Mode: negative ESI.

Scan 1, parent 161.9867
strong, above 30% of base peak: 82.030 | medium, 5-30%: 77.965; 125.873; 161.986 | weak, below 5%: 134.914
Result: Likely formula C4H5NO4S ([M-H]-, ion C4H4NO4S-). Confidence 0.96.
Chance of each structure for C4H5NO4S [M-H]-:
- 0.22 Acesulfame, CC1=CC(=O)NS(=O)(=O)O1
- 0.78 none of these
Peak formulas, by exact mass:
- 82.030 C4H4NO- (SO3 lost)
- 161.986 C4H4NO4S- precursor

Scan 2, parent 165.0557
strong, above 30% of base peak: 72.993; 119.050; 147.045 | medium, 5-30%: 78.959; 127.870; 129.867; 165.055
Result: Ion formula C9H9O3-; adduct and structure open. Confidence 1.00.
Peak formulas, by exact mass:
- 72.993 C2HO3- (C7H8 lost)
- 119.050 C8H7O- (CH2O2 lost)
- 147.045 C9H7O2- (H2O lost)
- 165.055 C9H9O3- precursor

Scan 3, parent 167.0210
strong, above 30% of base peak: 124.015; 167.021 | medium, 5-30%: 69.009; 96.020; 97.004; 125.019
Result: C5H4N4O3, seen as [M-H]-. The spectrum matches Uric acid, O=c1[nH]c(=O)c2[nH]c(=O)[nH]c2[nH]1 (MSI level 2).
Peak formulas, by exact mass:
- 69.009 C2HN2O- (C3H2N2O2 lost)
- 96.020 C3H2N3O- (C2HNO2 lost)
- 97.004 C3HN2O2- (C2H2N2O lost)
- 124.015 C4H2N3O2- (HNCO lost)
- 167.021 C5H3N4O3- precursor

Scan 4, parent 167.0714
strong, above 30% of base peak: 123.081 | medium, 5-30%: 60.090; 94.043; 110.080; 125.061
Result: Likely formula C9H12O3 ([M-H]-, ion C9H11O3-). Confidence 0.91.
Chance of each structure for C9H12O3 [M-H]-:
- 0.27 5-methyl-3a,4,5,6,7,7a-hexahydro-2-benzofuran-1,3-dione, CC1CCC2C(=O)OC(=O)C2C1
- 0.04 3,6-diethyl-4-hydroxypyran-2-one, CCc1cc(O)c(CC)c(=O)o1
- 0.69 none of these
Peak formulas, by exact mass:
- 94.043 C6H6O-•
- 123.081 C8H11O- (CO2 lost)
- 125.061 C7H9O2- (C2H2O lost)

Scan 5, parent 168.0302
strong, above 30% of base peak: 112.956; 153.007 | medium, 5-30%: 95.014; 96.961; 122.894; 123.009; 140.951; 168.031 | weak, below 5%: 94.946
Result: Likely formula C7H7NO4 ([M-H]-, ion C7H6NO4-). Confidence 0.99.
Chance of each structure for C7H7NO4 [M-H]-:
- 0.14 2-Methoxy-4-nitrophenol, COc1cc([N+](=O)[O-])ccc1O
- 0.07 2-Methoxy-5-nitrophenol, COc1ccc([N+](=O)[O-])cc1O
- 0.04 4-methoxy-2-nitrophenol, COc1ccc(O)c([N+](=O)[O-])c1
- 0.75 none of these
Peak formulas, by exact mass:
- 95.014 C5H3O2- (C2H3NO2 lost)
- 168.031 C7H6NO4- precursor

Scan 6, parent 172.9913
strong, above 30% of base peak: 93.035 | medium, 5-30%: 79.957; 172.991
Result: C6H6O4S, seen as [M-H]-; assigned to Phenylsulfate, O=S(=O)(O)Oc1ccccc1. Confidence 0.91.
Chance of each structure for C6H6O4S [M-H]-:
- 0.91 Phenylsulfate, O=S(=O)(O)Oc1ccccc1
- 0.09 none of these
Peak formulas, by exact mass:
- 93.035 C6H5O- (*Oc1ccccc1)
- 172.991 C6H5O4S- precursor

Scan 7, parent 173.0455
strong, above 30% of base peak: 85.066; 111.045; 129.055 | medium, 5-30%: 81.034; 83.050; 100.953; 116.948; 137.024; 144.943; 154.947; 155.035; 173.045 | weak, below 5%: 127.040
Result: Likely formula C7H10O5 ([M-H]-, ion C7H9O5-). Confidence 0.97.
Chance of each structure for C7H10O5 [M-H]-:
- 0.34 4-oxoheptanedioic acid, O=C(O)CCC(=O)CCC(=O)O
- 0.09 2-Oxoheptanedioic acid, O=C(O)CCCCC(=O)C(=O)O
- 0.07 O=CC(CCC(=O)O)CC(=O)O (in silico)
- 0.03 2-(3-oxopropyl)butanedioic acid, O=CCCC(CC(=O)O)C(=O)O
- 0.47 none of these
Peak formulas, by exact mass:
- 81.034 C5H5O- (C2H4O4 lost)
- 83.050 C5H7O- (C2H2O4 lost)
- 85.066 C5H9O- (C2O4 lost)
- 111.045 C6H7O2- (CH2O3 lost)
- 127.040 C6H7O3- (CH2O2 lost)
- 129.055 C6H9O3- (CO2 lost)
- 137.024 C7H5O3- (2 H2O lost)
- 155.035 C7H7O4- (H2O lost)
- 173.045 C7H9O5- precursor

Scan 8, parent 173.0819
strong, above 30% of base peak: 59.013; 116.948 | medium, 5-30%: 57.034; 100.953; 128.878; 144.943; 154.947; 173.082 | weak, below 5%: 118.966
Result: Ion formula C8H13O4-; adduct and structure open. Confidence 0.99.
Peak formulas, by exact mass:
- 57.034 C3H5O-
- 59.013 C2H3O2-
- 173.082 C8H13O4- precursor

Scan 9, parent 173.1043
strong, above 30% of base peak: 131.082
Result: Likely formula C6H14N4O2 ([M-H]-, ion C6H13N4O2-). Confidence 0.98.
Chance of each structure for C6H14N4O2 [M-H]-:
- 0.48 Arginine, NC(N)=NCCCC(N)C(=O)O
- 0.52 none of these
Peak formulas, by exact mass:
- 131.082 C5H11N2O2- (CH2N2 lost)

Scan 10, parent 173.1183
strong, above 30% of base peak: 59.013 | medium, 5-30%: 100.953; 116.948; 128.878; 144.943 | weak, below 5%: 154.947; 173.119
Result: Ion formula C9H17O3-; adduct and structure open. Confidence 1.00.
Peak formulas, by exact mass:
- 59.013 C2H3O2-
- 173.119 C9H17O3- precursor

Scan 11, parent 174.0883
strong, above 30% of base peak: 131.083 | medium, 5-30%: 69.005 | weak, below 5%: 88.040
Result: Likely formula C6H13N3O3 ([M-H]-, ion C6H12N3O3-). Confidence 0.99.
Chance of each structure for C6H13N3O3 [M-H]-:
- 0.30 Citrulline, NC(=O)NCCCC(N)C(=O)O
- 0.70 none of these
Peak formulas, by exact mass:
- 131.083 C5H11N2O2- (HNCO lost)

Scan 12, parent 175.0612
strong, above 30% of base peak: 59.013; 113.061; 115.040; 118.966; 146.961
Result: Ion formula C7H11O5-; adduct and structure open. Confidence 1.00.
Peak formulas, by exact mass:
- 59.013 C2H3O2-
- 113.061 C6H9O2- (CH2O3 lost)
- 115.040 C5H7O3- (C2H4O2 lost)
